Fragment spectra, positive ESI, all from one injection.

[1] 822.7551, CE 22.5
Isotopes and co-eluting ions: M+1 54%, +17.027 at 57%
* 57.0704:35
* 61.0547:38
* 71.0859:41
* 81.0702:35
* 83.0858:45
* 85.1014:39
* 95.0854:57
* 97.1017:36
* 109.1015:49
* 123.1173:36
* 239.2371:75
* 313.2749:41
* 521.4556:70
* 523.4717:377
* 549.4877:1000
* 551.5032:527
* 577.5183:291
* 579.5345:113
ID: Level 3: TG 48:1 | C51H96O6 | [M+NH4]+. RT = 14.4 min.
Peaks:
- 579.5345 C37H71O4+
- 577.5183 C37H69O4+
- 551.5032 C35H67O4+
- 549.4877 C35H65O4+
- 523.4717 C33H63O4+
- 521.4556 C33H61O4+
- 313.2749 C19H37O3+
- 239.2371 C16H31O+
- 109.1015 C8H13+
- 95.0854 C7H11+
- 83.0858 C6H11+
- 71.0859 C5H11+

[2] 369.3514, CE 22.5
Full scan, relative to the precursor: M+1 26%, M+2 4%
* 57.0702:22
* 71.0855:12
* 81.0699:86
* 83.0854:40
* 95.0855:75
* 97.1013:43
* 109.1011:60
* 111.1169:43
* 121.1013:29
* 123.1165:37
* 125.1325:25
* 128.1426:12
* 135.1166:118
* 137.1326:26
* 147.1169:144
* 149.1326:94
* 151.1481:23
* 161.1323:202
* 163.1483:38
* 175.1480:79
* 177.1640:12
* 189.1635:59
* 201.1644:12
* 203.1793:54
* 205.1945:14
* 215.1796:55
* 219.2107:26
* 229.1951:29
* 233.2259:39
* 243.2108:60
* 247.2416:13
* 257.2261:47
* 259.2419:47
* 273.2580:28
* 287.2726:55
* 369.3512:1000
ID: Ion formula C27H45+; adduct and structure open. Likely class: Steroids and steroid derivatives. RT = 14.4 min.
Peaks:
- 369.3512 precursor
- 287.2726 C21H35+ (loss of C6H10)
- 273.2580 C20H33+ (loss of C7H12)
- 259.2419 C19H31+ (loss of C8H14)
- 257.2261 C19H29+ (loss of C8H16)
- 247.2416 C18H31+ (loss of C9H14)
- 243.2108 C18H27+ (loss of C9H18)
- 233.2259 C17H29+ (loss of C10H16)
- 229.1951 C17H25+ (loss of C10H20)
- 219.2107 C16H27+ (loss of C11H18)
- 215.1796 C16H23+ (loss of C11H22)
- 205.1945 C15H25+ (loss of C12H20)
- 203.1793 C15H23+ (loss of C12H22)
- 201.1644 C15H21+ (loss of C12H24)
- 189.1635 C14H21+ (loss of C13H24)
- 177.1640 C13H21+ (loss of C14H24)
- 175.1480 C13H19+ (loss of C14H26)
- 163.1483 C12H19+
- 161.1323 C12H17+
- 151.1481 C11H19+
- 149.1326 C11H17+
- 147.1169 C11H15+
- 137.1326 C10H17+
- 135.1166 C10H15+
- 125.1325 C9H17+
- 123.1165 C9H15+
- 121.1013 C9H13+
- 111.1169 C8H15+
- 109.1011 C8H13+
- 97.1013 C7H13+
- 95.0855 C7H11+
- 83.0854 C6H11+
- 81.0699 C6H9+
- 71.0855 C5H11+
- 57.0702 C4H9+

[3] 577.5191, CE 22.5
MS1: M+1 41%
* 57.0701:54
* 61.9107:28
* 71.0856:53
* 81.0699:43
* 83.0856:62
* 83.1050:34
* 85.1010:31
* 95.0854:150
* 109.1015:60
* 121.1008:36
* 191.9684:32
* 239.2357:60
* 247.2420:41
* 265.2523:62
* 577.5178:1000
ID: Ion formula C37H69O4+; adduct and structure open. RT = 14.5 min.
Peaks:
- 577.5178 precursor
- 265.2523 C18H33O+
- 247.2420 C18H31+
- 239.2357 C16H31O+
- 121.1008 C9H13+
- 109.1015 C8H13+
- 95.0854 C7H11+
- 85.1010 C6H13+
- 83.0856 C6H11+
- 81.0699 C6H9+
- 71.0856 C5H11+
- 57.0701 C4H9+

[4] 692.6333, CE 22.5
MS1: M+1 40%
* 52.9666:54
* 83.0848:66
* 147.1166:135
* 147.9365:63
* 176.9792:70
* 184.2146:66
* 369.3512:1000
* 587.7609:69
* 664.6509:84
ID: cholesteryl ester; CE 20:3; C47H78O2; [M+NH4]+. RT = 14.5 min.
Peaks:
- 369.3512 C27H45+
- 147.1166 C11H15+
- 83.0848 C6H11+

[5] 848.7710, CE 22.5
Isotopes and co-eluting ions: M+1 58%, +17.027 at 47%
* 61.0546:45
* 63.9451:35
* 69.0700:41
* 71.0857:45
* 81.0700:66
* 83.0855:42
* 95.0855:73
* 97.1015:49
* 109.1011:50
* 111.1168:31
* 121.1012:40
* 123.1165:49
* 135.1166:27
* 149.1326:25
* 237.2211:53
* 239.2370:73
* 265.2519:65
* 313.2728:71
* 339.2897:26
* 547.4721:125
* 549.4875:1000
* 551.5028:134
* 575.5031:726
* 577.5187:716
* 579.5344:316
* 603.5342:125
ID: Lipid: TG 50:2 (C53H98O6, [M+NH4]+). RT = 14.5 min.
Peaks:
- 603.5342 C39H71O4+
- 579.5344 C37H71O4+
- 577.5187 C37H69O4+
- 575.5031 C37H67O4+
- 551.5028 C35H67O4+
- 549.4875 C35H65O4+
- 547.4721 C35H63O4+
- 313.2728 C19H37O3+
- 265.2519 C18H33O+
- 239.2370 C16H31O+
- 237.2211 C16H29O+
- 123.1165 C9H15+
- 121.1012 C9H13+
- 109.1011 C8H13+
- 97.1015 C7H13+
- 95.0855 C7H11+
- 83.0855 C6H11+
- 81.0700 C6H9+
- 71.0857 C5H11+
- 69.0700 C5H9+

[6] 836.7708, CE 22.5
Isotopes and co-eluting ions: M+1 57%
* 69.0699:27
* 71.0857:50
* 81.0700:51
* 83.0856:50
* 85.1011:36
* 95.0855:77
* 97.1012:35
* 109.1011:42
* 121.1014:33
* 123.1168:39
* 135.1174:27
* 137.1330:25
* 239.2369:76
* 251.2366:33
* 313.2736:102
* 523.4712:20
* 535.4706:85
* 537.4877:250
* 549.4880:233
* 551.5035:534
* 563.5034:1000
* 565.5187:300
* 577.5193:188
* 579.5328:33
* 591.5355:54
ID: [M+NH4]+ of TG 49:1, C52H98O6 (rule-based lipid annotation). RT = 14.5 min.
Peaks:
- 591.5355 C38H71O4+
- 577.5193 C37H69O4+
- 565.5187 C36H69O4+
- 563.5034 C36H67O4+
- 551.5035 C35H67O4+
- 549.4880 C35H65O4+
- 537.4877 C34H65O4+
- 535.4706 C34H63O4+
- 313.2736 C19H37O3+
- 239.2369 C16H31O+
- 109.1011 C8H13+
- 95.0855 C7H11+
- 83.0856 C6H11+
- 81.0700 C6H9+
- 71.0857 C5H11+

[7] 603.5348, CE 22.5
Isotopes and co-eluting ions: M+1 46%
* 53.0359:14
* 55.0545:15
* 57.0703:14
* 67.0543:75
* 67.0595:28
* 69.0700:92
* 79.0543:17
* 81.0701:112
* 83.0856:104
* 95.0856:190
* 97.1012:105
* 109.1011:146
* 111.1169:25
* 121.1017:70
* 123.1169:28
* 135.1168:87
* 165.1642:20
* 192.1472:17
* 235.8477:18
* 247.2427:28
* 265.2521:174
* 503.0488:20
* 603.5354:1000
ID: Ion formula C39H71O4+; adduct and structure open. RT = 14.5 min.
Peaks:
- 603.5354 precursor
- 265.2521 C18H33O+
- 247.2427 C18H31+
- 165.1642 C12H21+
- 135.1168 C10H15+
- 123.1169 C9H15+
- 121.1017 C9H13+
- 111.1169 C8H15+
- 109.1011 C8H13+
- 97.1012 C7H13+
- 95.0856 C7H11+
- 83.0856 C6H11+
- 81.0701 C6H9+
- 79.0543 C6H7+
- 69.0700 C5H9+
- 67.0543 C5H7+
- 57.0703 C4H9+
- 55.0545 C4H7+

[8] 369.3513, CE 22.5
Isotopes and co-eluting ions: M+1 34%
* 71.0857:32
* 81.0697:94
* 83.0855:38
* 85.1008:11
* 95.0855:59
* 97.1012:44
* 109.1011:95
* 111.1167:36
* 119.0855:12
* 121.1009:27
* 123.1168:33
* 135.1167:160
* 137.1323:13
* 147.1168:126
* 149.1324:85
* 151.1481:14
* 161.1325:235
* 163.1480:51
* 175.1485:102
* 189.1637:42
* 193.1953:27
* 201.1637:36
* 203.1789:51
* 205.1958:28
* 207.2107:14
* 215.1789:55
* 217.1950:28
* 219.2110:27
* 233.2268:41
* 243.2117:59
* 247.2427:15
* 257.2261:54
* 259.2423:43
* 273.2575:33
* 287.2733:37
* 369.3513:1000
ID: Ion formula C27H45+; adduct and structure open. RT = 14.6 min.
Peaks:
- 369.3513 precursor
- 287.2733 C21H35+ (loss of C6H10)
- 273.2575 C20H33+ (loss of C7H12)
- 259.2423 C19H31+ (loss of C8H14)
- 257.2261 C19H29+ (loss of C8H16)
- 247.2427 C18H31+ (loss of C9H14)
- 243.2117 C18H27+ (loss of C9H18)
- 233.2268 C17H29+ (loss of C10H16)
- 219.2110 C16H27+ (loss of C11H18)
- 217.1950 C16H25+ (loss of C11H20)
- 215.1789 C16H23+ (loss of C11H22)
- 207.2107 C15H27+ (loss of C12H18)
- 205.1958 C15H25+ (loss of C12H20)
- 203.1789 C15H23+ (loss of C12H22)
- 201.1637 C15H21+ (loss of C12H24)
- 193.1953 C14H25+ (loss of C13H20)
- 189.1637 C14H21+ (loss of C13H24)
- 175.1485 C13H19+ (loss of C14H26)
- 163.1480 C12H19+
- 161.1325 C12H17+
- 151.1481 C11H19+
- 149.1324 C11H17+
- 147.1168 C11H15+
- 137.1323 C10H17+
- 135.1167 C10H15+
- 123.1168 C9H15+
- 121.1009 C9H13+
- 119.0855 C9H11+
- 111.1167 C8H15+
- 109.1011 C8H13+
- 97.1012 C7H13+
- 95.0855 C7H11+
- 85.1008 C6H13+
- 83.0855 C6H11+
- 81.0697 C6H9+
- 71.0857 C5H11+

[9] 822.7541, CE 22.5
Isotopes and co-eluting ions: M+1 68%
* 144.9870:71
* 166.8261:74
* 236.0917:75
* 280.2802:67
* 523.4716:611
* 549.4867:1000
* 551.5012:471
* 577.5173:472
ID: [M+NH4]+ of TG 48:1, C51H96O6 (rule-based lipid annotation). RT = 14.6 min.
Peaks:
- 577.5173 C37H69O4+
- 551.5012 C35H67O4+
- 549.4867 C35H65O4+
- 523.4716 C33H63O4+

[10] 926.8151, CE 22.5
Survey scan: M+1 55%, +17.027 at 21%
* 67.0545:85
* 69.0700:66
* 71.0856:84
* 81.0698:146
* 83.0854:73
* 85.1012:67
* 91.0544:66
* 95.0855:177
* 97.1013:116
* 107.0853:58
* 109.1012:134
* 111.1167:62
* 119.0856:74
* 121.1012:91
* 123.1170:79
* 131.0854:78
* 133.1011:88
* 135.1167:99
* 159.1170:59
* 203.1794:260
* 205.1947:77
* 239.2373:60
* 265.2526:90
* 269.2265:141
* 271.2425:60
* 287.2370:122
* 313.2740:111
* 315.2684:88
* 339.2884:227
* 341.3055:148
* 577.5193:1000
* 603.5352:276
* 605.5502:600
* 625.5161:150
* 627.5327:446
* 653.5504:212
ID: [M+NH4]+ of TG 56:5, C59H104O6 (rule-based lipid annotation). RT = 14.6 min.
Peaks:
- 653.5504 C43H73O4+
- 627.5327 C41H71O4+
- 625.5161 C41H69O4+
- 605.5502 C39H73O4+
- 603.5352 C39H71O4+
- 577.5193 C37H69O4+
- 341.3055 C21H41O3+
- 339.2884 C21H39O3+
- 315.2684 C22H35O+
- 313.2740 C19H37O3+
- 287.2370 C20H31O+
- 271.2425 C20H31+
- 269.2265 C20H29+
- 265.2526 C18H33O+
- 239.2373 C16H31O+
- 205.1947 C15H25+
- 203.1794 C15H23+
- 159.1170 C12H15+
- 135.1167 C10H15+
- 133.1011 C10H13+
- 131.0854 C10H11+
- 123.1170 C9H15+
- 121.1012 C9H13+
- 119.0856 C9H11+
- 111.1167 C8H15+
- 109.1012 C8H13+
- 107.0853 C8H11+
- 97.1013 C7H13+
- 95.0855 C7H11+
- 91.0544 C7H7+
- 85.1012 C6H13+
- 83.0854 C6H11+
- 81.0698 C6H9+
- 71.0856 C5H11+
- 69.0700 C5H9+
- 67.0545 C5H7+

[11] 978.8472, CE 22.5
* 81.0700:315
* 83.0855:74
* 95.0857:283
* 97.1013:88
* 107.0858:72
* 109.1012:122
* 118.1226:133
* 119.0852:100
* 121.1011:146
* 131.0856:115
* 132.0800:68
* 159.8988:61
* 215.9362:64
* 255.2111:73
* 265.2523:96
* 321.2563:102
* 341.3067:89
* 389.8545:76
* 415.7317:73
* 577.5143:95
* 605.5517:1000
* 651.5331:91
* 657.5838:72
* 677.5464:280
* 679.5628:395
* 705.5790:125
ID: Ion formula C63H112NO6+; adduct and structure open. RT = 14.6 min.
Peaks:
- 705.5790 C47H77O4+
- 679.5628 C45H75O4+
- 677.5464 C45H73O4+
- 657.5838 C43H77O4+
- 651.5331 C43H71O4+
- 605.5517 C39H73O4+
- 341.3067 C21H41O3+
- 321.2563 C24H33+
- 265.2523 C18H33O+
- 255.2111 C19H27+
- 131.0856 C10H11+
- 121.1011 C9H13+
- 119.0852 C9H11+
- 109.1012 C8H13+
- 107.0858 C8H11+
- 97.1013 C7H13+
- 95.0857 C7H11+
- 83.0855 C6H11+
- 81.0700 C6H9+

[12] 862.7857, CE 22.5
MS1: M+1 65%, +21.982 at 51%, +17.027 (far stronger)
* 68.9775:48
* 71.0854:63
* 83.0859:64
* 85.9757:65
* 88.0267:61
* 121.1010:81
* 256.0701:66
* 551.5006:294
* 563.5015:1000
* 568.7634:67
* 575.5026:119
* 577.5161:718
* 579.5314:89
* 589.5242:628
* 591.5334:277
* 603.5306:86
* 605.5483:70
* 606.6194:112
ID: Ion formula C54H104NO6+; adduct and structure open. RT = 14.6 min.
Peaks:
- 606.6194 C40H80NO2+
- 605.5483 C39H73O4+
- 591.5334 C38H71O4+
- 579.5314 C37H71O4+
- 577.5161 C37H69O4+
- 575.5026 C37H67O4+
- 563.5015 C36H67O4+
- 551.5006 C35H67O4+
- 121.1010 C9H13+
- 83.0859 C6H11+
- 71.0854 C5H11+

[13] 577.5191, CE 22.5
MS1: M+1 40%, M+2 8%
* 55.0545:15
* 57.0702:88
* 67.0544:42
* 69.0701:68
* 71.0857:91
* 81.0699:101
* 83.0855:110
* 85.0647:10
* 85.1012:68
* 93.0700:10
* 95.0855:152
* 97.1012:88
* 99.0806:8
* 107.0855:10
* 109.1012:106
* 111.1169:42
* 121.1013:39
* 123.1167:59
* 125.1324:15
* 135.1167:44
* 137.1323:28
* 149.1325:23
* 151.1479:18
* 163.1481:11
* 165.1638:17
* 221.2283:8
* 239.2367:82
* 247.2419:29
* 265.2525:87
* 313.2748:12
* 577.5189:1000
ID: Ion formula C37H69O4+; adduct and structure open. Likely class: Glycerolipids. Possibly an in-source product of scan 9. RT = 14.6 min.
Peaks:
- 577.5189 precursor
- 313.2748 C19H37O3+
- 265.2525 C18H33O+
- 247.2419 C18H31+
- 239.2367 C16H31O+
- 165.1638 C12H21+
- 163.1481 C12H19+
- 151.1479 C11H19+
- 149.1325 C11H17+
- 137.1323 C10H17+
- 135.1167 C10H15+
- 125.1324 C9H17+
- 123.1167 C9H15+
- 121.1013 C9H13+
- 111.1169 C8H15+
- 109.1012 C8H13+
- 107.0855 C8H11+
- 99.0806 C6H11O+
- 97.1012 C7H13+
- 95.0855 C7H11+
- 93.0700 C7H9+
- 85.1012 C6H13+
- 85.0647 C5H9O+
- 83.0855 C6H11+
- 81.0699 C6H9+
- 71.0857 C5H11+
- 69.0701 C5H9+
- 67.0544 C5H7+
- 57.0702 C4H9+
- 55.0545 C4H7+

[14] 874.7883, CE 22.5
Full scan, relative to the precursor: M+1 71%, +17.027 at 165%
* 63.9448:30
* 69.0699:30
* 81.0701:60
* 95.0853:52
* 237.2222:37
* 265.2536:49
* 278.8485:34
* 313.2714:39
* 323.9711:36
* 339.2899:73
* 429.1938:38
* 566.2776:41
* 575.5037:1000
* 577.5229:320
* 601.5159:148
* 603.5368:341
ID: triacylglycerol; TG 52:3; C55H100O6; [M+NH4]+. RT = 14.6 min.
Peaks:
- 603.5368 C39H71O4+
- 601.5159 C39H69O4+
- 575.5037 C37H67O4+
- 339.2899 C21H39O3+
- 265.2536 C18H33O+
- 95.0853 C7H11+
- 81.0701 C6H9+

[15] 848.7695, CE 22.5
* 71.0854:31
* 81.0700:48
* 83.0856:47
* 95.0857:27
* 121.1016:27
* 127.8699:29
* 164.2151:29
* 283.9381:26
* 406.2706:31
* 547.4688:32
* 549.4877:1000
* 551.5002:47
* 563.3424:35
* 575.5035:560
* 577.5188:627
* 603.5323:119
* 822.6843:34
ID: [M+NH4]+ of TG 50:2, C53H98O6 (rule-based lipid annotation). RT = 14.6 min.
Peaks:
- 603.5323 C39H71O4+
- 577.5188 C37H69O4+
- 575.5035 C37H67O4+
- 551.5002 C35H67O4+
- 549.4877 C35H65O4+
- 83.0856 C6H11+
- 81.0700 C6H9+

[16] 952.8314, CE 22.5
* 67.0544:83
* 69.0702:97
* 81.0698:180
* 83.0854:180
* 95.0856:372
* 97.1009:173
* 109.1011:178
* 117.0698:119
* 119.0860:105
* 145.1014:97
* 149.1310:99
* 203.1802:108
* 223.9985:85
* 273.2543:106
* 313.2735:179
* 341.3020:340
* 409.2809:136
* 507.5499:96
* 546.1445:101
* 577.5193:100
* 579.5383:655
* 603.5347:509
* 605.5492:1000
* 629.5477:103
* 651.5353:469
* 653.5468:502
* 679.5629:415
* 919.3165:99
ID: Ion formula C61H110NO6+; adduct and structure open. RT = 14.6 min.
Peaks:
- 679.5629 C45H75O4+
- 653.5468 C43H73O4+
- 651.5353 C43H71O4+
- 629.5477 C41H73O4+
- 605.5492 C39H73O4+
- 603.5347 C39H71O4+
- 579.5383 C40H69NO+•
- 577.5193 C37H69O4+
- 507.5499 C35H71O+
- 409.2809 C23H39NO5+•
- 313.2735 C19H37O3+
- 203.1802 C15H23+
- 145.1014 C11H13+
- 119.0860 C9H11+
- 117.0698 C9H9+
- 109.1011 C8H13+
- 97.1009 C7H13+
- 95.0856 C7H11+
- 83.0854 C6H11+
- 81.0698 C6H9+
- 69.0702 C5H9+
- 67.0544 C5H7+

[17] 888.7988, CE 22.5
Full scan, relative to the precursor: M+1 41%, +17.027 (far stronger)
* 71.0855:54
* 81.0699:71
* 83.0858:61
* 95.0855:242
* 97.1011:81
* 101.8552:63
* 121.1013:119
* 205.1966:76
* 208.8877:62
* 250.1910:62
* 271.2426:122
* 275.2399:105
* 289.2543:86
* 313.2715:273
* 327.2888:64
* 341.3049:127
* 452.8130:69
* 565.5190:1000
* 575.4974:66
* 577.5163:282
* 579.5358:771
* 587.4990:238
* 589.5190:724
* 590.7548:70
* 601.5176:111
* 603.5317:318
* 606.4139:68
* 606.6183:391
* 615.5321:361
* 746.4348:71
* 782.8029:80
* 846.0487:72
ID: Ion formula C56H106NO6+; adduct and structure open. Likely class: Glycerolipids. RT = 14.6 min.
Peaks:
- 615.5321 C40H71O4+
- 606.6183 C40H80NO2+
- 603.5317 C39H71O4+
- 601.5176 C39H69O4+
- 589.5190 C38H69O4+
- 579.5358 C37H71O4+
- 577.5163 C37H69O4+
- 565.5190 C36H69O4+
- 341.3049 C21H41O3+
- 327.2888 C20H39O3+
- 289.2543 C20H33O+
- 271.2426 C20H31+
- 121.1013 C9H13+
- 97.1011 C7H13+
- 95.0855 C7H11+
- 83.0858 C6H11+
- 81.0699 C6H9+
- 71.0855 C5H11+

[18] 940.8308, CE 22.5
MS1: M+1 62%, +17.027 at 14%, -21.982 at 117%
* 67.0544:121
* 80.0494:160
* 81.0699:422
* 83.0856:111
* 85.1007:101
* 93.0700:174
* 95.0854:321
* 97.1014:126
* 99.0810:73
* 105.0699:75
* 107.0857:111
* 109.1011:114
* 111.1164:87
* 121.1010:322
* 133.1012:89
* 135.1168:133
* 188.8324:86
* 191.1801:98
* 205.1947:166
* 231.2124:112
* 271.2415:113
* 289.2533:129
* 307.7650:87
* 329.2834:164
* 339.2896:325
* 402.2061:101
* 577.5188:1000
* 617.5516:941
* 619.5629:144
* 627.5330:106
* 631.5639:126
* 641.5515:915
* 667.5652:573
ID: Likely formula C60H106O6 ([M+NH4]+, ion C60H110NO6+). Likely class: Glycerolipids. RT = 14.6 min.
Peaks:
- 667.5652 C44H75O4+
- 641.5515 C42H73O4+
- 631.5639 C41H75O4+
- 627.5330 C41H71O4+
- 619.5629 C40H75O4+
- 617.5516 C40H73O4+
- 577.5188 C37H69O4+
- 339.2896 C21H39O3+
- 329.2834 C23H37O+
- 289.2533 C20H33O+
- 271.2415 C20H31+
- 205.1947 C15H25+
- 191.1801 C14H23+
- 135.1168 C10H15+
- 133.1012 C10H13+
- 121.1010 C9H13+
- 111.1164 C8H15+
- 109.1011 C8H13+
- 107.0857 C8H11+
- 105.0699 C8H9+
- 99.0810 C6H11O+
- 97.1014 C7H13+
- 95.0854 C7H11+
- 93.0700 C7H9+
- 85.1007 C6H13+
- 83.0856 C6H11+
- 81.0699 C6H9+
- 67.0544 C5H7+

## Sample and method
Species: Homo sapiens
MS platform: Thermo Q Exactive Orbitrap
Study design: Monophasic lipid extraction was characterised in HepG2 cancer cells. Cells were treated with a desaturase inhibitor for 24 h and compared with untreated controls to see changes in lipid families.
Treatment: untreated control
Material: HepG2 cells
Strain: HepG2
Method: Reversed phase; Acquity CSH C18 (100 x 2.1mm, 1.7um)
Time: 24 h
Study: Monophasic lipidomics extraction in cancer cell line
